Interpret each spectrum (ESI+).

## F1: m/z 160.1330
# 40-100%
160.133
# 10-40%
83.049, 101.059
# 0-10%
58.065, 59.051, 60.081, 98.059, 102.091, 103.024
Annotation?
Ion formula C8H18NO2+; adduct and structure open. (p = 1.00). Eluted at 0.3 min.
Peak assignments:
- 58.065 = C3H8N+
- 59.051 = C3H7O+
- 60.081 = C3H10N+
- 83.049 = C5H7O+ (loss of C3H11NO)
- 98.059 = C5H8NO+ (loss of C3H10O)
- 101.059 = C5H9O2+ (loss of C3H9N)
- 102.091 = C5H12NO+ (loss of C3H6O)
- 160.133 = C8H18NO2+ (precursor)

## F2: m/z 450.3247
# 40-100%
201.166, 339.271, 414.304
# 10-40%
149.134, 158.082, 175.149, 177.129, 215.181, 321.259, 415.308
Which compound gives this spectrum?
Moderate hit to Glycoursodeoxycholic acid, CC(CCC(O)=NCC(=O)O)C1CCC2C3C(O)CC4CC(O)CCC4(C)C3CCC12C; C26H43NO5 as [M+H]+. The formula is firmer than the structure. Could also be glycodeoxycholic acid (CC(CCC(=O)NCC(=O)O)C1CCC2C3CCC4CC(O)CCC4(C)C3CC(O)C12C). Eluted at 5.3 min.
Peak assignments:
- 149.134 = C11H17+
- 158.082 = C7H12NO3+
- 175.149 = C13H19+
- 177.129 = C12H17O+
- 201.166 = C15H21+
- 215.181 = C16H23+
- 321.259 = C24H33+
- 339.271 = C24H35O+
- 414.304 = C26H40NO3+ (loss of 2 H2O)

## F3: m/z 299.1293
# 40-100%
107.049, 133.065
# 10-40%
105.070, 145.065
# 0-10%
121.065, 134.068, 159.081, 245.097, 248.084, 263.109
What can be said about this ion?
Enterolactone, C18H18O4, [M+H]+, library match (level 2). SMILES O=C1OCC(Cc2cccc(O)c2)C1Cc1cccc(O)c1. Eluted at 4.5 min.
Peak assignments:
- 105.070 = C8H9+
- 107.049 = C7H7O+ from *Cc1cccc(O)c1
- 121.065 = C8H9O+
- 133.065 = C9H9O+
- 145.065 = C10H9O+
- 159.081 = C11H11O+
- 245.097 = C18H13O+ (loss of 3 H2O)
- 263.109 = C18H15O2+ (loss of 2 H2O)

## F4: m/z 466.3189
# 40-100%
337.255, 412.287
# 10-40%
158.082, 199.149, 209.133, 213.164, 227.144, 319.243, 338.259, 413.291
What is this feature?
[M+H]+ of C26H43NO6. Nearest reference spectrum glycocholic acid, CC12CCC(O)CC1CC(O)C1C2CC(O)C2(C)C(C(C)CCC(=O)NCC(=O)O)CCC12; the fit is partial, so an isomer is as likely. Belongs to Steroids and steroid derivatives. Eluted at 4.8 min.
Peak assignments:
- 158.082 = C7H12NO3+
- 199.149 = C15H19+
- 209.133 = C16H17+
- 213.164 = C16H21+
- 227.144 = C16H19O+
- 319.243 = C24H31+
- 337.255 = C24H33O+
- 412.287 = C26H38NO3+ (loss of 3 H2O)

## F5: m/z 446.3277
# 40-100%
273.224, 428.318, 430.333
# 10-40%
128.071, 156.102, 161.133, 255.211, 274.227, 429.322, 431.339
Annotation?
Ion formula C27H44NO4+; adduct and structure open. (p = 0.99). Eluted at 4.3 min.
Peak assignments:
- 128.071 = C6H10NO2+
- 156.102 = C8H14NO2+
- 161.133 = C12H17+
- 255.211 = C19H27+
- 273.224 = C19H29O+
- 428.318 = C27H42NO3+ (loss of H2O)

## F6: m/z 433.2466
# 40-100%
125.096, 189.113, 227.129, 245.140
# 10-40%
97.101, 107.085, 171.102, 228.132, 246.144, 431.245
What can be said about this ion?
Ion formula probably C21H37O9+. Eluted at 4.8 min.
Peak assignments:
- 97.101 = C7H13+
- 107.085 = C8H11+
- 125.096 = C8H13O+
- 171.102 = C9H15O3+
- 189.113 = C9H17O4+
- 227.129 = C12H19O4+
- 245.140 = C12H21O5+

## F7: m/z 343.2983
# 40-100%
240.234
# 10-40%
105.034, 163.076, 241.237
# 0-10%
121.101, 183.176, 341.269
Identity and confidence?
Level 3: C19H38N2O3 | [M+H]+ | Lauramidopropyl betaine or isomer | CCCCCCCCCCCC(=O)NCCC[N+](C)(C)CC(=O)[O-] Branching and double-bond position are not determined by this spectrum. Eluted at 5.1 min.
Peak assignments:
- 183.176 = C12H23O+
- 240.234 = C15H30NO+

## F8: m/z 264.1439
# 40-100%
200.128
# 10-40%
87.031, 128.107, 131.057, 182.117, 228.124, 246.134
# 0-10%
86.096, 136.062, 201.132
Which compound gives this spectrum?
Likely formula C11H21NO6 ([M+H]+, ion C11H22NO6+). (p = 0.99). Eluted at 0.4 min.
Chance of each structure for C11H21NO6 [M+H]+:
- CC(C)CC(NCC(=O)C(O)C(O)CO)C(=O)O: 0.19
- CC(C)CC(NCC1(O)OCC(O)C1O)C(=O)O (in silico): 0.16
- none of these: 0.65
Peak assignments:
- 86.096 = C5H12N+
- 128.107 = C7H14NO+
- 136.062 = C4H10NO4+
- 182.117 = C10H16NO2+ (loss of CH6O4)
- 200.128 = C10H18NO3+ (loss of CH2O2 + H2O)
- 228.124 = C11H18NO4+ (loss of 2 H2O)
- 246.134 = C11H20NO5+ (loss of H2O)

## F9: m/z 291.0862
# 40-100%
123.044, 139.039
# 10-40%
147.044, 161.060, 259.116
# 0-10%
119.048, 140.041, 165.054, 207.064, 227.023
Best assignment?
Tentative: epicatechin (C15H14O6, [M+H]+), Oc1cc(O)c2c(c1)OC(c1ccc(O)c(O)c1)C(O)C2, or a close isomer. Alternative with the same formula: 3`,4,4`,5,7-Pentahydroxyflavan (Oc1cc(O)c2c(c1)OC(c1ccc(O)c(O)c1)CC2O). Eluted at 1.4 min.
Peak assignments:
- 119.048 = C8H7O+
- 123.044 = C7H7O2+
- 139.039 = C7H7O3+
- 147.044 = C9H7O2+
- 161.060 = C10H9O2+
- 165.054 = C9H9O3+
- 207.064 = C11H11O4+ (loss of C4H4O2)

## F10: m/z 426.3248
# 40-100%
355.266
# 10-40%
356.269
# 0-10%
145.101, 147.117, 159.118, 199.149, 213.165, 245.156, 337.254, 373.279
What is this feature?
Level 3: C24H40O5 | [M+NH4]+ | cholic acid or isomer | OC(=O)CCC(C)C1CCC2C3C(O)CC4CC(O)CCC4(C)C3CC(O)C12C. Belongs to Lipids and lipid-like molecules > Steroids and steroid derivatives. Eluted at 5.2 min.
Peak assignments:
- 145.101 = C11H13+
- 147.117 = C11H15+
- 159.118 = C12H15+
- 199.149 = C15H19+
- 213.165 = C16H21+
- 337.254 = C24H33O+ (loss of H11NO4)
- 355.266 = C24H35O2+ (loss of H9NO3)

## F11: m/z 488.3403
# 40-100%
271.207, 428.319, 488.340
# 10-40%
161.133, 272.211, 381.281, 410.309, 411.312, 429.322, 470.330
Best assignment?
Likely formula C29H45NO5 ([M+H]+, ion C29H46NO5+). (p = 0.97). Eluted at 4.9 min.
Peak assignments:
- 161.133 = C12H17+
- 271.207 = C19H27O+
- 381.281 = C26H37O2+
- 410.309 = C27H40NO2+ (loss of C2H6O3)
- 428.319 = C27H42NO3+ (loss of C2H4O2)
- 470.330 = C29H44NO4+ (loss of H2O)
- 488.340 = C29H46NO5+ (precursor)

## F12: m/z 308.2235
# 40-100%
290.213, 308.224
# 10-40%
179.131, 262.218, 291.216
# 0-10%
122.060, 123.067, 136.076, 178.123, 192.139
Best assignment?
Likely formula C18H29NO3 ([M+H]+, ion C18H30NO3+). Likely class: Pyridines and derivatives. (p = 1.00). Eluted at 4.2 min.
Peak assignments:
- 122.060 = C7H8NO+
- 136.076 = C8H10NO+
- 192.139 = C12H18NO+
- 262.218 = C17H28NO+ (loss of CH2O2)
- 290.213 = C18H28NO2+ (loss of H2O)
- 308.224 = C18H30NO3+ (precursor)

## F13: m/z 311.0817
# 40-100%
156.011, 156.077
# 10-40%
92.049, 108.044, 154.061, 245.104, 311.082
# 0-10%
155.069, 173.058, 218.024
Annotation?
Ion formula C12H15N4O4S+; adduct and structure open. Likely class: Benzene and substituted derivatives. (p = 1.00). Eluted at 3.9 min.
Peak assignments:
- 92.049 = C6H6N+
- 108.044 = C6H6NO+
- 154.061 = C6H8N3O2+
- 156.011 = C6H6NO2S+
- 156.077 = C6H10N3O2+
- 218.024 = C6H8N3O4S+ (loss of C6H7N)
- 245.104 = C12H13N4O2+ (loss of H2O2S)
- 311.082 = C12H15N4O4S+ (precursor)

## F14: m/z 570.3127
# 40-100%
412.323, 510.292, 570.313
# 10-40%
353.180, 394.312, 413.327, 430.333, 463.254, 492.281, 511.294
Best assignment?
Likely formula C29H47NO8S ([M+H]+, ion C29H48NO8S+). Likely class: Steroids and steroid derivatives. (p = 0.90). Eluted at 4.2 min.
Peak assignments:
- 353.180 = C19H29O4S+
- 463.254 = C26H39O5S+
- 492.281 = C27H42NO5S+ (loss of C2H6O3)
- 510.292 = C27H44NO6S+ (loss of C2H4O2)
- 570.313 = C29H48NO8S+ (precursor)

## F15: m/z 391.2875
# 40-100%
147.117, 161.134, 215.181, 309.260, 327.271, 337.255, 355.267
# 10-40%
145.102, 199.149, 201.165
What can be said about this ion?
Level 2: 12-Ketolithocholic acid | C24H38O4 | [M+H]+ | CC(CCC(=O)O)C1CCC2C3CCC4CC(O)CCC4(C)C3CC(=O)C12C. Eluted at 5.4 min.
Peak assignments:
- 145.102 = C11H13+
- 147.117 = C11H15+
- 161.134 = C12H17+
- 199.149 = C15H19+
- 201.165 = C15H21+
- 215.181 = C16H23+
- 309.260 = C23H33+ (loss of CH6O4)
- 327.271 = C23H35O+ (loss of CH2O2 + H2O)
- 337.255 = C24H33O+ (loss of 3 H2O)
- 355.267 = C24H35O2+ (loss of 2 H2O)

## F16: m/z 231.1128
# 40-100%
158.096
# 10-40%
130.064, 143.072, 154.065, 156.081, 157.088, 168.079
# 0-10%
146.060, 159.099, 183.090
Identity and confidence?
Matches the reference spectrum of Tetrahydroharman-3-carboxylic acid. Formula C13H14N2O2, ion [M+H]+, structure c12[nH]c3ccccc3c1CC(C(=O)O)NC2C. Eluted at 2.4 min.
Peak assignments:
- 130.064 = C9H8N+ indolylmethyl (quinolinium)
- 146.060 = C9H8NO+ (loss of C4H7NO)
- 154.065 = C11H8N+ (loss of C2H7NO2)
- 156.081 = C11H10N+ (loss of C2H5NO2)
- 158.096 = C11H12N+ (loss of C2H3NO2)
- 168.079 = C12H10N+ (loss of CH5NO2)

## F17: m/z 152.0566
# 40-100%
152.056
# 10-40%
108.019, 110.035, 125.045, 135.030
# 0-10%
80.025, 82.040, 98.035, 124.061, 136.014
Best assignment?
Ion formula C5H6N5O+; adduct and structure open. (p = 1.00). Eluted at 0.4 min.
Peak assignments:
- 80.025 = C3H2N3+ (loss of C2H4N2O)
- 82.040 = C3H4N3+ (loss of C2H2N2O)
- 98.035 = C3H4N3O+ (loss of C2H2N2)
- 108.019 = C4H2N3O+ (loss of CH4N2)
- 110.035 = C4H4N3O+ (loss of CH2N2)
- 125.045 = C4H5N4O+ (loss of HCN)
- 135.030 = C5H3N4O+ (loss of NH3)
- 152.056 = C5H6N5O+ (precursor)

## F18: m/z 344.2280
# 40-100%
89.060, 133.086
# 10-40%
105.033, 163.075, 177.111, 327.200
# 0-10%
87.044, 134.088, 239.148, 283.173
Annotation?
heptaethylene glycol, OCCOCCOCCOCCOCCOCCOCCO; C14H30O8, [M+NH4]+. No standard was run. Likely class: Organooxygen compounds. (p = 0.91). Eluted at 2.6 min.
Chance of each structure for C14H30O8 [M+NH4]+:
- heptaethylene glycol, OCCOCCOCCOCCOCCOCCOCCO: 0.91
- none of these: 0.09
Peak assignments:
- 87.044 = C4H7O2+
- 89.060 = C4H9O2+ from *CCOCCO
- 105.033 = C7H5O+
- 133.086 = C6H13O3+ from *CCOCCOCCO
- 163.075 = C10H11O2+
- 177.111 = C8H17O4+ from *CCOCCOCCOCCO
- 239.148 = C10H23O6+ from *OCCOCCOCCOCCOCCO
- 283.173 = C12H27O7+ from *OCCOCCOCCOCCOCCOCCO
- 327.200 = C14H31O8+ (loss of NH3)

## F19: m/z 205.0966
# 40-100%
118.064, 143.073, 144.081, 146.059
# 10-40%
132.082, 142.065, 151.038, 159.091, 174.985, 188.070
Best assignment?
Level 3: C11H12N2O2 | [M+H]+ | Tryptophan or isomer | NC(Cc1c[nH]c2ccccc12)C(=O)O. (Indoles and derivatives). Eluted at 0.8 min.
Peak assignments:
- 118.064 = C8H8N+ (loss of C3H5NO2)
- 132.082 = C9H10N+ (loss of C2H3NO2)
- 142.065 = C10H8N+ (loss of CH5NO2)
- 144.081 = C10H10N+ (loss of CH3NO2)
- 146.059 = C9H8NO+ (loss of C2H5NO)
- 159.091 = C10H11N2+ (loss of CH2O2)
- 188.070 = C11H10NO2+ (loss of NH3)

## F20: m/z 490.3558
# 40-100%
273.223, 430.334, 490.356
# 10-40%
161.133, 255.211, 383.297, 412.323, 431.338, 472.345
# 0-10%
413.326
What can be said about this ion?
Ion formula C29H48NO5+; adduct and structure open. Likely class: Steroids and steroid derivatives. (p = 1.00). Eluted at 4.6 min.
Peak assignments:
- 161.133 = C12H17+
- 255.211 = C19H27+
- 273.223 = C19H29O+
- 383.297 = C26H39O2+
- 412.323 = C27H42NO2+ (loss of C2H6O3)
- 430.334 = C27H44NO3+ (loss of C2H4O2)
- 472.345 = C29H46NO4+ (loss of H2O)
- 490.356 = C29H48NO5+ (precursor)

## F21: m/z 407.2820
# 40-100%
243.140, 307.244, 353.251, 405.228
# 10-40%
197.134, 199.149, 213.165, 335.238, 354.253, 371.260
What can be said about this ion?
C24H38O5, [M+H]+: 3-alpha-7-beta-12-keto or an isomer (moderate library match). CC(CCC(=O)O)C1CCC2C3C(O)CC4CC(O)CCC4(C)C3CC(=O)C12C. (Lipids and lipid-like molecules / Steroids and steroid derivatives). Eluted at 4.9 min.
Peak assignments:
- 197.134 = C15H17+
- 199.149 = C15H19+
- 213.165 = C16H21+
- 307.244 = C23H31+
- 335.238 = C24H31O+ (loss of H8O4)
- 353.251 = C24H33O2+ (loss of 3 H2O)
- 371.260 = C24H35O3+ (loss of 2 H2O)

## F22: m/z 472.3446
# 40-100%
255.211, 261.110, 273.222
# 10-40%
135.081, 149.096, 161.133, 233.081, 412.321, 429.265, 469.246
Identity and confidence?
Ion formula C29H46NO4+; adduct and structure open. This ion alone may not settle the call. (p = 0.95). Eluted at 4.4 min.
Peak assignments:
- 135.081 = C9H11O+
- 149.096 = C10H13O+
- 161.133 = C12H17+
- 233.081 = C13H13O4+
- 255.211 = C19H27+
- 261.110 = C15H17O4+
- 273.222 = C19H29O+
- 412.321 = C27H42NO2+ (loss of C2H4O2)

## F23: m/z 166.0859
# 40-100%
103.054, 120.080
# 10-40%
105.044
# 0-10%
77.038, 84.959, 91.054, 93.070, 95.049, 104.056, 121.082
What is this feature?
Ion formula C9H12NO2+; adduct and structure open. (p = 0.92). Eluted at 0.5 min.
Peak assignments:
- 77.038 = C6H5+ (loss of C3H7NO2)
- 91.054 = C7H7+ (loss of C2H5NO2)
- 93.070 = C7H9+ (loss of C2H3NO2)
- 95.049 = C6H7O+ (loss of C3H5NO)
- 103.054 = C8H7+ (loss of CH5NO2)
- 120.080 = C8H10N+ (loss of CH2O2)

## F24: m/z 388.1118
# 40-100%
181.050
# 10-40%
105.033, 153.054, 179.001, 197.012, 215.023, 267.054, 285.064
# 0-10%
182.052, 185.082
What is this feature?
Unassigned. Eluted at 3.7 min.

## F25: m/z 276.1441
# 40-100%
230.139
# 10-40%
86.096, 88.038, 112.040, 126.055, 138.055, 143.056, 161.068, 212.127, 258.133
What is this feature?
Ion formula C12H22NO6+; adduct and structure open. Likely class: Carboxylic acids and derivatives. (p = 1.00). Eluted at 0.4 min.
Chance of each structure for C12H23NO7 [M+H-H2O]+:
- CC(C)CC(NCC(=O)C(O)C(O)C(O)CO)C(=O)O: 0.17
- CC(C)CC(NC(C=O)C(O)C(O)C(O)CO)C(=O)O: 0.16
- none of these: 0.67
Peak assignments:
- 86.096 = C5H12N+
- 88.038 = C3H6NO2+
- 112.040 = C5H6NO2+
- 126.055 = C6H8NO2+
- 138.055 = C7H8NO2+
- 212.127 = C11H18NO3+ (loss of CH2O2 + H2O)
- 230.139 = C11H20NO4+ (loss of CH2O2)
- 258.133 = C12H20NO5+ (loss of H2O)

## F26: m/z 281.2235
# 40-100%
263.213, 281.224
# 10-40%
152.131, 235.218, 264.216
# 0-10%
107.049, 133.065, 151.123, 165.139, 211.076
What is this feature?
Likely formula C16H28N2O2 ([M+H]+, ion C16H29N2O2+). (p = 0.98). Eluted at 4.1 min.
Peak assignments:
- 107.049 = C7H7O+
- 133.065 = C9H9O+
- 151.123 = C9H15N2+
- 165.139 = C10H17N2+
- 235.218 = C15H27N2+ (loss of CH2O2)
- 263.213 = C16H27N2O+ (loss of H2O)
- 281.224 = C16H29N2O2+ (precursor)

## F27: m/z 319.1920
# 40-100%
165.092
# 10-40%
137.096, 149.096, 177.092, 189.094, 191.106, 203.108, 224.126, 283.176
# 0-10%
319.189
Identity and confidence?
Likely formula C19H26O4 ([M+H]+, ion C19H27O4+). (p = 0.82). Eluted at 5.2 min.
Chance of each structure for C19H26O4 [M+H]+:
- Cc1c(C)c2c(c(C)c1O)C=CC(C)(CCCC(C)C(=O)O)O2 (in silico): 0.12
- none of these: 0.88
Peak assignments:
- 137.096 = C9H13O+
- 149.096 = C10H13O+
- 165.092 = C10H13O2+
- 177.092 = C11H13O2+
- 189.094 = C12H13O2+
- 191.106 = C12H15O2+
- 203.108 = C13H15O2+
- 319.189 = C19H27O4+ (precursor)

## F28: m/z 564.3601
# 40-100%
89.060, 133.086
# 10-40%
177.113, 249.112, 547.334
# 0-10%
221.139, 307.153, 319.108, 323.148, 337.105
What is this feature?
C24H50O13, [M+NH4]+: dodecaethylene glycol or an isomer (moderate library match). OCCOCCOCCOCCOCCOCCOCCOCCOCCOCCOCCOCCO. Eluted at 3.3 min.
Peak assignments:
- 89.060 = C4H9O2+
- 133.086 = C6H13O3+
- 177.113 = C8H17O4+
- 221.139 = C10H21O5+
- 547.334 = C24H51O13+ (loss of NH3)

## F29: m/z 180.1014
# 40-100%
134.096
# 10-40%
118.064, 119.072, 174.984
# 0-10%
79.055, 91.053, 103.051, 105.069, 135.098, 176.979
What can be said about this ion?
Likely formula C10H13NO2 ([M+H]+, ion C10H14NO2+). (p = 0.96). Eluted at 0.5 min.
Chance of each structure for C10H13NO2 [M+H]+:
- N-Methylphenylalanine, CNC(Cc1ccccc1)C(=O)O: 0.45
- none of these: 0.55
Peak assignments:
- 79.055 = C6H7+
- 91.053 = C7H7+ (loss of C3H7NO2)
- 105.069 = C8H9+ (loss of C2H5NO2)
- 118.064 = C8H8N+ (loss of C2H6O2)
- 134.096 = C9H12N+ (loss of CH2O2)

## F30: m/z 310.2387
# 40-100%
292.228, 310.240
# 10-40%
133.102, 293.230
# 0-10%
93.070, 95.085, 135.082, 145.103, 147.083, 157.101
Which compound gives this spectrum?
Ion formula C18H32NO3+; adduct and structure open. (p = 0.92). Eluted at 4.1 min.
Peak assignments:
- 93.070 = C7H9+
- 95.085 = C7H11+
- 133.102 = C10H13+
- 135.082 = C9H11O+
- 145.103 = C11H13+
- 147.083 = C10H11O+
- 157.101 = C12H13+
- 292.228 = C18H30NO2+ (loss of H2O)
- 310.240 = C18H32NO3+ (precursor)

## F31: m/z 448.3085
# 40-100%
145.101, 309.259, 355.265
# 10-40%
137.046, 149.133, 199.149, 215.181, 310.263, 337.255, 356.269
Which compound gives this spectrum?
Ion formula C26H42NO5+; adduct and structure open. (p = 1.00). Eluted at 5.1 min.
Peak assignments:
- 137.046 = C4H9O5+
- 145.101 = C11H13+
- 149.133 = C11H17+
- 199.149 = C15H19+
- 215.181 = C16H23+
- 309.259 = C23H33+
- 337.255 = C24H33O+
- 355.265 = C24H35O2+ (loss of C2H7NO3)

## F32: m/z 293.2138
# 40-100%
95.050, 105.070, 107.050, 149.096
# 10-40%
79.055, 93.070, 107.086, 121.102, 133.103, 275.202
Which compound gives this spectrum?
Ion formula C18H29O3+; adduct and structure open. (p = 1.00). Eluted at 5.4 min.
Peak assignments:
- 79.055 = C6H7+
- 93.070 = C7H9+
- 95.050 = C6H7O+
- 105.070 = C8H9+
- 107.050 = C7H7O+
- 107.086 = C8H11+
- 121.102 = C9H13+
- 133.103 = C10H13+
- 149.096 = C10H13O+
- 275.202 = C18H27O2+ (loss of H2O)

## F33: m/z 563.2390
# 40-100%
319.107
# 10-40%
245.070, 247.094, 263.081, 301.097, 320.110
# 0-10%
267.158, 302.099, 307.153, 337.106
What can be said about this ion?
Formula only (level 4): C32H32F2N2O5, [M+H]+. Eluted at 3.4 min.

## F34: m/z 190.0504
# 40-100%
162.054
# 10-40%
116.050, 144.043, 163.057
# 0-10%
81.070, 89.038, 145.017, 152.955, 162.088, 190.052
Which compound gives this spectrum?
Tentative: Kynurenic acid (C10H7NO3, [M+H]+), O=C(O)c1cc(=O)c2ccccc2[nH]1, or a close isomer. Alternative with the same formula: 1-oxo-1,2-dihydroisoquinoline-3-carboxylic acid (O=C(O)c1cc2ccccc2c(=O)[nH]1). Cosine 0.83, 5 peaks. Eluted at 1.1 min.
Peak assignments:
- 89.038 = C7H5+
- 116.050 = C8H6N+ (loss of C2H2O3)
- 144.043 = C9H6NO+ (loss of CH2O2)
- 162.054 = C9H8NO2+ (loss of CO)
- 190.052 = C10H8NO3+ (precursor)

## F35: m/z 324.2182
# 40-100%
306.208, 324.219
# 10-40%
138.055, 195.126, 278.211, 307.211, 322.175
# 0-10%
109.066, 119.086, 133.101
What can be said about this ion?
Likely formula C18H29NO4 ([M+H]+, ion C18H30NO4+). (p = 0.93). Eluted at 4.3 min.
Peak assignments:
- 109.066 = C7H9O+
- 119.086 = C9H11+
- 133.101 = C10H13+
- 138.055 = C7H8NO2+
- 278.211 = C17H28NO2+ (loss of CH2O2)
- 306.208 = C18H28NO3+ (loss of H2O)
- 324.219 = C18H30NO4+ (precursor)

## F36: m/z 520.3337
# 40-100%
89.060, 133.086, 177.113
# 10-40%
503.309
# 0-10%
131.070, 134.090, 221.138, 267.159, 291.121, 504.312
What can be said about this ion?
Level 3: C22H46O12 | [M+NH4]+ | undecaethylene glycol or isomer | OCCOCCOCCOCCOCCOCCOCCOCCOCCOCCOCCO. (Organic oxygen compounds > Organooxygen compounds). Eluted at 3.2 min.
Peak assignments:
- 89.060 = C4H9O2+
- 131.070 = C6H11O3+
- 133.086 = C6H13O3+
- 177.113 = C8H17O4+
- 221.138 = C10H21O5+
- 503.309 = C22H47O12+ (loss of NH3)

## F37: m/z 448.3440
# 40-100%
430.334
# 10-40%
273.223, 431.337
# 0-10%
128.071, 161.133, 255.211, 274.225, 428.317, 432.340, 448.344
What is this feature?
Ion formula C27H46NO4+; adduct and structure open. Likely class: Steroids and steroid derivatives. (p = 1.00). Eluted at 4.0 min.
Peak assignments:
- 128.071 = C6H10NO2+
- 161.133 = C12H17+
- 255.211 = C19H27+
- 273.223 = C19H29O+
- 430.334 = C27H44NO3+ (loss of H2O)
- 448.344 = C27H46NO4+ (precursor)

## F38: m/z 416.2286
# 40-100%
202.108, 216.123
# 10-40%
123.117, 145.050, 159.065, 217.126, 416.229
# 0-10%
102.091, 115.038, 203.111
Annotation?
Likely formula C20H33NO8 ([M+H]+, ion C20H34NO8+). (p = 0.96). Eluted at 2.9 min.
Chance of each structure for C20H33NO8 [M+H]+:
- COC(=O)CCC(=O)OCCN1C(C)(C)CC(OC(=O)CCC(=O)O)CC1(C)C (in silico): 0.17
- none of these: 0.83
Peak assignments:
- 102.091 = C5H12NO+
- 115.038 = C5H7O3+
- 123.117 = C9H15+
- 145.050 = C6H9O4+
- 159.065 = C7H11O4+
- 202.108 = C9H16NO4+
- 216.123 = C10H18NO4+
- 416.229 = C20H34NO8+ (precursor)

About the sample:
Organism or sample type: Homo sapiens
Acquired on: impact
Method: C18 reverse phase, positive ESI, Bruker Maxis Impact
Extract: methanol-water (1:1)
Material: feces
Clinical group: type 1 diabetes
Data set: SEED Grants - - Fecal
Keywords: GNPS, SEED Grants, Metabolomics, Fecal
